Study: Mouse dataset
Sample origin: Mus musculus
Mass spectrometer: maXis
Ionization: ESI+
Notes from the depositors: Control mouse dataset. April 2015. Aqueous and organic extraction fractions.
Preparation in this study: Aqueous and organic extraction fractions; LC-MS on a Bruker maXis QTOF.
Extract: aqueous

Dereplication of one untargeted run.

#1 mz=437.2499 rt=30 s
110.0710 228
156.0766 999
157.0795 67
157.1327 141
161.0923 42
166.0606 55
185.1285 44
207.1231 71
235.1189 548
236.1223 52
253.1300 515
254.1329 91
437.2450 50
C20H33N6O5+; most likely C20H32N6O5 as [M+H]+. No structure assigned. Class: Polypeptides. (p = 0.95).
Chance of each structure for C20H32N6O5 [M+H]+: CCC(C)C(NC(=O)C(C)N)C(=O)N1CCCC1C(=O)NC(Cc1cnc[nH]1)C(=O)O (in silico), p=11% | CC(C)CC(NC(=O)C(C)N)C(=O)N1CCCC1C(=O)NC(Cc1cnc[nH]1)C(=O)O (in silico), p=7% | something else, p=82%

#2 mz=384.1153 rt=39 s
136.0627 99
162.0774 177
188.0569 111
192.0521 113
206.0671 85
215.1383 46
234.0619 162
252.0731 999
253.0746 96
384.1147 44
The precursor loses C5H8O4 (an anhydropentose) to 252.0731. [M+H]+ of S-N6-succinyladenosine (C14H17N5O8); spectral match. O=C(O)CC(Nc1ncnc2c1ncn2C1OC(CO)C(O)C1O)C(=O)O. Class: Nucleosides, nucleotides, and analogues > Purine nucleosides.

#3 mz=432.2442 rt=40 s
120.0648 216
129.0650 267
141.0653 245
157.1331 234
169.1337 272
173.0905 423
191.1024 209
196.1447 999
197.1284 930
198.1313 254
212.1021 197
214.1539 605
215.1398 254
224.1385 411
Fragments: 224.1385 C11H18N3O2+, 214.1539 C10H20N3O2+, 197.1284 C10H17N2O2+, 196.1447 C10H18N3O+. C18H34N5O7+; most likely C18H33N5O7 as [M+H]+. No structure assigned. (p = 0.93).
Chance of each structure for C18H33N5O7 [M+H]+: CC(C)CC(NC(=O)C(N)CCC(N)=O)C(=O)NC(C)C(=O)NC(C(=O)O)C(C)O (in silico), p=12% | CCC(C)C(NC(=O)C(N)CCC(N)=O)C(=O)NC(C)C(=O)NC(C(=O)O)C(C)O (in silico), p=6% | something else, p=82%

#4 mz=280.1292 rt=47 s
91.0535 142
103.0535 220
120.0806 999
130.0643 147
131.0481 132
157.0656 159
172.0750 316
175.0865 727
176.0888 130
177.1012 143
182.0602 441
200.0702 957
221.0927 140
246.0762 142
Fragments: 200.0702 C12H10NO2+, 175.0865 C10H11N2O+. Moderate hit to asparaginyl-phenylalanine, NC(=O)CC(N)C(=O)NC(Cc1ccccc1)C(=O)O; C13H17N3O4 as [M+H]+. The formula is firmer than the structure.

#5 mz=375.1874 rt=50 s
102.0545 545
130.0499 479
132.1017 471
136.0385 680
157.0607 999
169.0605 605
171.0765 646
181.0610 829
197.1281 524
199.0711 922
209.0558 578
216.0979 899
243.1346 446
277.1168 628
Peaks explained: 199.0711 C8H11N2O4+, 157.0607 C6H9N2O3+. C15H27N4O7+; most likely C15H26N4O7 as [M+H]+. No structure assigned. (p = 0.94).
Chance of each structure for C15H26N4O7 [M+H]+: Asn-Glu-Leu, CC(C)CC(NC(=O)C(CCC(=O)O)NC(=O)C(N)CC(N)=O)C(=O)O, p=13% | Asn-Glu-Ile, CCC(C)C(NC(=O)C(CCC(=O)O)NC(=O)C(N)CC(N)=O)C(=O)O, p=9% | something else, p=78%

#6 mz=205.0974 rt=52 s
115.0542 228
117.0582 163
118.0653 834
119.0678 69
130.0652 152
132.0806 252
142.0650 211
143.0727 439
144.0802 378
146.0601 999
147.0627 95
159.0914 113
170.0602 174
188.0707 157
Fragments: 146.0601 C9H8NO+, 144.0802 C10H10N+, 118.0653 C8H8N+. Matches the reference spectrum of Tryptophan. Formula C11H12N2O2, ion [M+H]+, structure NC(Cc1c[nH]c2ccccc12)C(=O)O.

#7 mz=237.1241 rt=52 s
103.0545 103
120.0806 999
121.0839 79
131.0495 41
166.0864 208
Fragments: 166.0864 C9H12NO2+, 131.0495 C9H7O+, 103.0545 C8H7+. C12H17N2O3+; most likely C12H16N2O3 as [M+H]+. No structure assigned. Class: Carboxylic acids and derivatives. (p = 0.97).
Chance of each structure for C12H16N2O3 [M+H]+: 2-(ethylcarbamoylamino)-3-phenylpropanoic acid, CCNC(=O)NC(Cc1ccccc1)C(=O)O, p=14% | Ala-phe, CC(N)C(=O)NC(Cc1ccccc1)C(=O)O, p=11% | beta-Ala-Phe, NCCC(=O)NC(Cc1ccccc1)C(=O)O, p=5% | something else, p=70%

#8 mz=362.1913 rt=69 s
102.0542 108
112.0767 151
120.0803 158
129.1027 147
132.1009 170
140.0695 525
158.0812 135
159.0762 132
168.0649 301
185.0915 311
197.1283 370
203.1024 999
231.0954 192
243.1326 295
Fragment formulas: 203.1024 C8H15N2O4+, 197.1283 C10H17N2O2+, 140.0695 C7H10NO2+. C15H28N3O7+; most likely C15H27N3O7 as [M+H]+. No structure assigned. (p = 0.93).
Chance of each structure for C15H27N3O7 [M+H]+: Thr-Glu-Leu, CC(C)CC(NC(=O)C(CCC(=O)O)NC(=O)C(N)C(C)O)C(=O)O, p=16% | Thr-Glu-Ile, CCC(C)C(NC(=O)C(CCC(=O)O)NC(=O)C(N)C(C)O)C(=O)O, p=14% | something else, p=70%

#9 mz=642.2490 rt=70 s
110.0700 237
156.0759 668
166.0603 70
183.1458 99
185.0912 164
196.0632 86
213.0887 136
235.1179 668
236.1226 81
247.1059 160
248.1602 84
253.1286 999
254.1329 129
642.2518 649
Main product ions: 185.0912 C8H13N2O3+, 156.0759 C6H10N3O2+, 110.0700 C5H8N3+. C29H36N7O10+; most likely C29H35N7O10 as [M+H]+. No structure assigned. Class: Polypeptides. (p = 0.94).
Chance of each structure for C29H35N7O10 [M+H]+: O=C(O)CC(NC(=O)C(Cc1ccc(O)cc1)NC(=O)C1CCC(=O)N1)C(=O)N1CCCC1C(=O)NC(Cc1cnc[nH]1)C(=O)O (in silico), p=22% | something else, p=78%

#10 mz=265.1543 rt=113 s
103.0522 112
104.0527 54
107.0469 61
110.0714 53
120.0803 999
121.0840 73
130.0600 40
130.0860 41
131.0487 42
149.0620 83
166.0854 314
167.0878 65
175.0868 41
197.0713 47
Main product ions: 166.0854 C9H12NO2+, 131.0487 C9H7O+, 130.0860 C6H12NO2+. C14H21N2O3+; most likely C14H20N2O3 as [M+H]+. No structure assigned. Class: Carboxylic acids and derivatives. (p = 0.96).
Chance of each structure for C14H20N2O3 [M+H]+: 2-(5-aminopentanoylamino)-3-phenylpropanoic acid, NCCCCC(=O)NC(Cc1ccccc1)C(=O)O, p=34% | 2-(butan-2-ylcarbamoylamino)-3-phenylpropanoic acid, CCC(C)NC(=O)NC(Cc1ccccc1)C(=O)O, p=5% | 2-(4-aminopentanoylamino)-3-phenylpropanoic acid, CC(N)CCC(=O)NC(Cc1ccccc1)C(=O)O, p=4% | something else, p=57%

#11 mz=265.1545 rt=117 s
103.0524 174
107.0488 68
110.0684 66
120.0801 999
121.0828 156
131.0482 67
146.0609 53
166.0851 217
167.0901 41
Fragment formulas: 166.0851 C9H12NO2+, 107.0488 C7H7O+. C14H21N2O3+; most likely C14H20N2O3 as [M+H]+. No structure assigned. (p = 0.98).
Chance of each structure for C14H20N2O3 [M+H]+: Phenamide, CC(C)(N)CC(=O)NC(Cc1ccccc1)C(=O)O, p=6% | 2-(butylcarbamoylamino)-3-phenylpropanoic acid, CCCCNC(=O)NC(Cc1ccccc1)C(=O)O, p=5% | something else, p=89%

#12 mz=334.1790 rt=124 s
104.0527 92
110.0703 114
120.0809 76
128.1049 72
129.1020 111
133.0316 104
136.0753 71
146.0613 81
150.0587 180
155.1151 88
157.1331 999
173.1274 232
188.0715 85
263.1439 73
Assigned ions: 173.1274 C8H17N2O2+, 157.1331 C8H17N2O+. C14H28N3O4S+; most likely C14H27N3O4S as [M+H]+. No structure assigned. (p = 0.95).
Chance of each structure for C14H27N3O4S [M+H]+: Ala-Ile-Met, CCC(C)C(NC(=O)C(C)N)C(=O)NC(CCSC)C(=O)O, p=9% | Ala-Leu-Met, CSCCC(NC(=O)C(CC(C)C)NC(=O)C(C)N)C(=O)O, p=7% | something else, p=84%

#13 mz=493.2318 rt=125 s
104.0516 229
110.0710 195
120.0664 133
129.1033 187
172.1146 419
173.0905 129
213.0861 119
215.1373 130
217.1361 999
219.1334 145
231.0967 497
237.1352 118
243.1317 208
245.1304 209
Peaks explained: 231.0967 C9H15N2O5+, 219.1334 C9H19N2O4+, 217.1361 C10H21N2OS+, 172.1146 C9H18NS+, 110.0710 C5H8N3+, 104.0516 C4H10NS+. C20H37N4O8S+; most likely C20H36N4O8S as [M+H]+. No structure assigned. (p = 0.92)

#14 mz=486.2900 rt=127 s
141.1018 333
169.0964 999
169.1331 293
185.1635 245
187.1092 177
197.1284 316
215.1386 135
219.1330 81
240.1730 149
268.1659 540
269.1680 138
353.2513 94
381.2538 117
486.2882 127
Assigned ions: 268.1659 C13H22N3O3+, 169.0964 C8H13N2O2+, 141.1018 C7H13N2O+. C22H40N5O7+; most likely C22H39N5O7 as [M+H]+. No structure assigned. Class: Polypeptides. (p = 0.91)

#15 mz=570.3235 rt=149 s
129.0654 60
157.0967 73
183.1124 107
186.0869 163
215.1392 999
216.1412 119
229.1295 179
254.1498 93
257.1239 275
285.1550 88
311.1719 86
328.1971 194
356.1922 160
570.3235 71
Fragment formulas: 356.1922 C15H26N5O5+, 229.1295 C9H17N4O3+, 215.1392 C10H19N2O3+, 186.0869 C7H12N3O3+. C25H44N7O8+; most likely C25H43N7O8 as [M+H]+. No structure assigned. Class: Polypeptides. (p = 0.90).
Chance of each structure for C25H43N7O8 [M+H]+: CC(N)C(=O)NCC(=O)NCC(=O)NC(C)C(=O)NC(C(=O)N1CCCC1C(=O)NC(C(=O)O)C(C)C)C(C)C (in silico), p=7% | CC(NC(=O)CN)C(=O)NCC(=O)NC(C)C(=O)NC(C(=O)N1CCCC1C(=O)NC(C(=O)O)C(C)C)C(C)C (in silico), p=3% | something else, p=90%

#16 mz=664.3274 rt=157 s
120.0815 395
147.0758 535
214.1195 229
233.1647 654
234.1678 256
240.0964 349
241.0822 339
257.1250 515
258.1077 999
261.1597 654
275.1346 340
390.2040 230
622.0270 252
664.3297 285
Peaks explained: 275.1346 C10H19N4O5+, 261.1597 C15H21N2O2+, 240.0964 C10H14N3O4+, 233.1647 C14H21N2O+, 147.0758 C5H11N2O3+. C30H46N7O10+; most likely C30H45N7O10 as [M+H]+. No structure assigned. Class: Polypeptides. (p = 0.96).
Chance of each structure for C30H45N7O10 [M+H]+: CCC(C)C(NC(=O)C(N)Cc1ccccc1)C(=O)NC(CCC(=O)O)C(=O)NC(CCC(N)=O)C(=O)NC(CCC(N)=O)C(=O)O (in silico), p=8% | CC(C)CC(NC(=O)C(N)Cc1ccccc1)C(=O)NC(CCC(=O)O)C(=O)NC(CCC(N)=O)C(=O)NC(CCC(N)=O)C(=O)O (in silico), p=7% | something else, p=85%

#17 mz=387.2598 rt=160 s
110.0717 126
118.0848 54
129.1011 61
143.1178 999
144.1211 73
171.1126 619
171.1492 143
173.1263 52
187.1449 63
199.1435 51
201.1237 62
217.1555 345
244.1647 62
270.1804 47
Peaks explained: 171.1126 C8H15N2O2+, 143.1178 C7H15N2O+. C18H35N4O5+; most likely C18H34N4O5 as [M+H]+. No structure assigned. Class: Polypeptides. (p = 0.97).
Chance of each structure for C18H34N4O5 [M+H]+: CC(N)C(=O)NC(C(=O)NC(C(=O)NC(C(=O)O)C(C)C)C(C)C)C(C)C (in silico), p=16% | something else, p=84%

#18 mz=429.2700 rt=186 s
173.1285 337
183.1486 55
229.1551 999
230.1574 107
Fragment formulas: 229.1551 C11H21N2O3+, 173.1285 C8H17N2O2+. C20H37N4O6+; most likely C20H36N4O6 as [M+H]+. No structure assigned. (p = 0.99).
Chance of each structure for C20H36N4O6 [M+H]+: CCC(C)C(NC(=O)C1CCCN1C(=O)C(NC(=O)C(N)C(C)O)C(C)C)C(=O)O (in silico), p=7% | CC(C)CC(NC(=O)C1CCCN1C(=O)C(NC(=O)C(N)C(C)O)C(C)C)C(=O)O (in silico), p=6% | something else, p=87%

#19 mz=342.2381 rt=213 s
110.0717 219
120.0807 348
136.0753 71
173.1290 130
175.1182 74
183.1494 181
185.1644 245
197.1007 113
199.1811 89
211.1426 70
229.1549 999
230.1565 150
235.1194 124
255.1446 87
Main product ions: 229.1549 C11H21N2O3+, 185.1644 C10H21N2O+. C17H32N3O4+; most likely C17H31N3O4 as [M+H]+. No structure assigned. (p = 0.96).
Chance of each structure for C17H31N3O4 [M+H]+: diprotin A, CCC(C)C(N)C(=O)N1CCCC1C(=O)NC(C(=O)O)C(C)CC, p=26% | Leu-Pro-Ile, CCC(C)C(NC(=O)C1CCCN1C(=O)C(N)CC(C)C)C(=O)O, p=4% | Leu-Pro-Leu, CC(C)CC(N)C(=O)N1CCCC1C(=O)NC(CC(C)C)C(=O)O, p=4% | something else, p=66%

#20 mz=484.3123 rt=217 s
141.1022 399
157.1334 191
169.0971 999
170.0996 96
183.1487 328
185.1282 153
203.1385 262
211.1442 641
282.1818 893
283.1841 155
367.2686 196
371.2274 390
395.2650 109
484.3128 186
Main product ions: 371.2274 C17H31N4O5+, 211.1442 C11H19N2O2+, 169.0971 C8H13N2O2+, 141.1022 C7H13N2O+. C23H42N5O6+; most likely C23H41N5O6 as [M+H]+. No structure assigned. (p = 0.97)

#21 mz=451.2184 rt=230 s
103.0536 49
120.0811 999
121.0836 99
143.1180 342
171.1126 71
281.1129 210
Peaks explained: 281.1129 C13H17N2O5+, 171.1126 C8H15N2O2+, 143.1180 C7H15N2O+, 103.0536 C8H7+. C21H31N4O7+; most likely C21H30N4O7 as [M+H]+. No structure assigned. (p = 0.96)

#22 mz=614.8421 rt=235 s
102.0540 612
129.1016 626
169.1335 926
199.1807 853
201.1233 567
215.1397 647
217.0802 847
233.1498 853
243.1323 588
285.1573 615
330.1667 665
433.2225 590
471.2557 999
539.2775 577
Not annotated.

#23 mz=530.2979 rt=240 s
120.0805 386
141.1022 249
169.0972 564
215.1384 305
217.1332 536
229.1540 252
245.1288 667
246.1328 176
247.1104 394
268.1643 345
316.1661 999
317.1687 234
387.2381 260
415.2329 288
Fragment formulas: 247.1104 C18H15O+, 245.1288 C14H17N2O2+, 217.1332 C13H17N2O+, 169.0972 C8H13N2O2+. C27H40N5O6+; most likely C27H39N5O6 as [M+H]+. No structure assigned. Class: Polypeptides. (p = 0.96).
Chance of each structure for C27H39N5O6 [M+H]+: CC(NC(=O)C1CCCN1C(=O)C(N)Cc1ccccc1)C(=O)NC(C(=O)N1CCCC1C(=O)O)C(C)C (in silico), p=13% | something else, p=87%

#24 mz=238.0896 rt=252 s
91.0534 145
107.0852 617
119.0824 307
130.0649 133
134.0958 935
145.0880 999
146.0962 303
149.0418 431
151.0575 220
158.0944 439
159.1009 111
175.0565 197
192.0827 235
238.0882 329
Main product ions: 134.0958 C9H12N+, 107.0852 C8H11+. C12H16NO2S+; most likely C12H15NO2S as [M+H]+. No structure assigned. (p = 0.98).
Chance of each structure for C12H15NO2S [M+H]+: 2-(3,4-dimethylphenyl)-1,3-thiazolidine-4-carboxylic acid, Cc1ccc(C2NC(C(=O)O)CS2)cc1C, p=16% | 2-(3,5-dimethylphenyl)-1,3-thiazolidine-4-carboxylic acid, Cc1cc(C)cc(C2NC(C(=O)O)CS2)c1, p=16% | something else, p=68%

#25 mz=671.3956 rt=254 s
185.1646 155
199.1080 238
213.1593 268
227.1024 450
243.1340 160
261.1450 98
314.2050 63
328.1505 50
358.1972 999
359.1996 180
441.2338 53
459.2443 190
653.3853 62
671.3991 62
Fragments: 358.1972 C16H28N3O6+, 213.1593 C11H21N2O2+. C31H55N6O10+; most likely C31H54N6O10 as [M+H]+. No structure assigned. (p = 0.94)

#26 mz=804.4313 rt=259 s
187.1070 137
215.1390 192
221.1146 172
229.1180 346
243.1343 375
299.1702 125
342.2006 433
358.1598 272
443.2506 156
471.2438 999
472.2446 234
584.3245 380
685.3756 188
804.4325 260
No confident match or formula.

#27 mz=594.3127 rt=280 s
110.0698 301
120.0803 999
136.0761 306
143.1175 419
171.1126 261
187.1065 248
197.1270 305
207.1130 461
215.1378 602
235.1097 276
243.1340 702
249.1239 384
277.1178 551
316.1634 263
Fragments: 277.1178 C14H17N2O4+, 243.1340 C11H19N2O4+, 215.1378 C10H19N2O3+. C28H44N5O9+; most likely C28H43N5O9 as [M+H]+. No structure assigned. (p = 0.95)

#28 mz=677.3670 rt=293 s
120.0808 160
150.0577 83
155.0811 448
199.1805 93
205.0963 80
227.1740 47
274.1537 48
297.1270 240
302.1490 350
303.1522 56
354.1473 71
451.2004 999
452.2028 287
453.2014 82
Fragment formulas: 453.2014 C25H29N2O6+, 451.2004 C21H31N4O5S+, 205.0963 C11H13N2O2+, 199.1805 C11H23N2O+, 155.0811 C7H11N2O2+, 150.0577 C5H12NO2S+. C33H53N6O7S+; most likely C33H52N6O7S as [M+H]+. No structure assigned. Class: Polypeptides. (p = 0.90)

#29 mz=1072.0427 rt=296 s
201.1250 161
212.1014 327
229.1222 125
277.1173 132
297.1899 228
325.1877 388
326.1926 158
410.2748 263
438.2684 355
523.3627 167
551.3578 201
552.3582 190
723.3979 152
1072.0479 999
Unknown.

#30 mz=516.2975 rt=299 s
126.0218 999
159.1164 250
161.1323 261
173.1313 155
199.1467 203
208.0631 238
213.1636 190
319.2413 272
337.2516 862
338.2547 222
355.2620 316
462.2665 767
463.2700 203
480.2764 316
Fragment formulas: 462.2665 C26H40NO4S+, 337.2516 C24H33O+, 126.0218 C2H8NO3S+. C26H46NO7S+; most likely C26H45NO7S as [M+H]+. No structure assigned. Class: Steroids and steroid derivatives. (p = 0.99).
Chance of each structure for C26H45NO7S [M+H]+: taurohyocholic acid, CC(CCC(=O)NCCS(=O)(=O)O)C1CCC2C3C(O)C(O)C4CC(O)CCC4(C)C3CCC12C, p=30% | CC(CCC(=O)NCCS(=O)(=O)O)C1CCC2C3(O)CCC4CC(O)CCC4(C)C3CC(O)C12C, p=5% | CC(CCC(=O)NCCS(=O)(=O)O)C1CCC2C3CC(O)C4CC(O)CCC4(C)C3CC(O)C12C, p=3% | something else, p=62%

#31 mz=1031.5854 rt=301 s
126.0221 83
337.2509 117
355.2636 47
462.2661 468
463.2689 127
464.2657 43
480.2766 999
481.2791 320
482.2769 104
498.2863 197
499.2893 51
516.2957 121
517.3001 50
Composition C52H91N2O14S2+; not identified further. Class: Steroids and steroid derivatives. (p = 1.00).
Chance of each structure for C26H45NO7S [2M+H]+: taurohyocholic acid, CC(CCC(=O)NCCS(=O)(=O)O)C1CCC2C3C(O)C(O)C4CC(O)CCC4(C)C3CCC12C, p=30% | something else, p=70%

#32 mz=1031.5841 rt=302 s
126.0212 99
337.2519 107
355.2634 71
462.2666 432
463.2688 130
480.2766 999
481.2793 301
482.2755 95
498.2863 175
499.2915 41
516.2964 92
Assigned ions: 355.2634 C24H35O2+, 126.0212 C2H8NO3S+. Composition C52H91N2O14S2+; not identified further. Class: Steroids and steroid derivatives. (p = 1.00).
Chance of each structure for C26H45NO7S [2M+H]+: taurohyocholic acid, CC(CCC(=O)NCCS(=O)(=O)O)C1CCC2C3C(O)C(O)C4CC(O)CCC4(C)C3CCC12C, p=30% | something else, p=70%

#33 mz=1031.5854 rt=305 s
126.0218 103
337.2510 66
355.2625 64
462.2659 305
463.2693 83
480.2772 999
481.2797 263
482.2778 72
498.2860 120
Fragment formulas: 482.2778 C22H44NO8S+, 126.0218 C2H8NO3S+. Composition C52H91N2O14S2+; not identified further. (p = 1.00).
Chance of each structure for C26H45NO7S [2M+H]+: taurohyocholic acid, CC(CCC(=O)NCCS(=O)(=O)O)C1CCC2C3C(O)C(O)C4CC(O)CCC4(C)C3CCC12C, p=30% | something else, p=70%
